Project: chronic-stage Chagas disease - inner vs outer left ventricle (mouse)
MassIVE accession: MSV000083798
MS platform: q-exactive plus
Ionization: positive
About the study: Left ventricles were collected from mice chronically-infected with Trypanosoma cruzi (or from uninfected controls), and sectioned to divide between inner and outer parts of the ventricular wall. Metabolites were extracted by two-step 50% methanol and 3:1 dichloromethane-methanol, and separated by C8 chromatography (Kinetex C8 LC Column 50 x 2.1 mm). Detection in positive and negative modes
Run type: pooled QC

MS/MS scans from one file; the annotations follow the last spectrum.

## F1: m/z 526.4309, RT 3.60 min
89.060 | 999
327.200 | 652 C14H31O8+
133.086 | 598
177.112 | 182
385.272 | 59
221.138 | 41
239.148 | 41 C10H23O6+
283.175 | 39
87.044 | 32
57.071 | 32
## F2: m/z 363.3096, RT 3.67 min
89.060 | 999
195.123 | 725 C8H19O5+
133.086 | 397
151.096 | 87 C6H15O4+
177.112 | 86
107.071 | 74 C4H11O3+
57.071 | 57 C4H9+
130.086 | 44
71.086 | 33
## F3: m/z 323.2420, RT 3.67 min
89.060 | 999 C4H9O2+
133.086 | 388
85.102 | 375 C6H13+
239.148 | 102 C10H23O6+
57.071 | 84 C4H9+
173.153 | 72 C10H21O2+
69.070 | 66 C5H9+
323.243 | 61 C16H35O6+ precursor
177.112 | 55
73.065 | 40
129.127 | 38
130.087 | 36
## F4: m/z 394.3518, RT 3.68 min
195.122 | 999 C8H19O5+
89.060 | 652
133.086 | 266
177.112 | 62
107.070 | 47 C4H11O3+
151.096 | 44 C6H15O4+
57.071 | 35
## F5: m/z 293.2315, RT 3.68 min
89.060 | 999 C4H9O2+
57.071 | 790 C4H9+
133.086 | 305
195.123 | 248 C8H19O5+
293.232 | 119 C15H33O5+ precursor
177.112 | 72
107.070 | 44 C4H11O3+
130.086 | 44
187.169 | 38 C11H23O2+
99.117 | 36 C7H15+
151.096 | 35 C6H15O4+
73.065 | 35 C4H9O+
69.070 | 31

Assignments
F1 (526.4309): Likely formula C27H56O8 ([M+NH4]+, ion C27H60NO8+). Class: Organooxygen compounds.
Possible structures for C27H56O8 [M+NH4]+ (probability): CCCCCCCCCCCCCOCCOCCOCCOCCOCCOCCOCCO (0.19) | CCCCCCCCCCCC(C)OCCOCCOCCOCCOCCOCCOCCO (in silico) (0.10) | something else (0.71)
F2 (363.3096): Likely formula C20H42O5 ([M+H]+, ion C20H43O5+). Class: Organooxygen compounds.
Possible structures for C20H42O5 [M+H]+ (probability): 3,6,9,12-Tetraoxatetracosan-1-ol, CCCCCCCCCCCCOCCOCCOCCOCCO (0.30) | 2-[2-[2-(2-dodecan-2-yloxyethoxy)ethoxy]ethoxy]ethanol, CCCCCCCCCCC(C)OCCOCCOCCOCCO (0.08) | something else (0.62)
F3 (323.2420): Likely formula C16H34O6 ([M+H]+, ion C16H35O6+). Class: Organooxygen compounds.
Possible structures for C16H34O6 [M+H]+ (probability): 2-[2-[2-[2-(2-hexoxyethoxy)ethoxy]ethoxy]ethoxy]ethanol, CCCCCCOCCOCCOCCOCCOCCO (0.30) | CC(C)CCCOCCOCCOCCOCCOCCO (0.13) | CCC(C)CCOCCOCCOCCOCCOCCO (0.10) | something else (0.47)
F4 (394.3518): Likely formula C21H44O5 ([M+NH4]+, ion C21H48NO5+).
Possible structures for C21H44O5 [M+NH4]+ (probability): 2-[2-[2-(2-tridecoxyethoxy)ethoxy]ethoxy]ethanol, CCCCCCCCCCCCCOCCOCCOCCOCCO (0.09) | 2-[2-[2-(2-tridecan-7-yloxyethoxy)ethoxy]ethoxy]ethanol, CCCCCCC(CCCCCC)OCCOCCOCCOCCO (0.06) | CCCCCCCCCCCC(C)OCCOCCOCCOCCO (in silico) (0.04) | something else (0.81)
F5 (293.2315): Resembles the [M+H]+ spectrum of Tetraethyleneglycol monobutyl ether (CCCCOCCOCCOCCOCCO, m/z 251.1853); the precursor differs by +C3H6. That gives C15H32O5 ([M+H]+). Treat the relationship as a lead only.
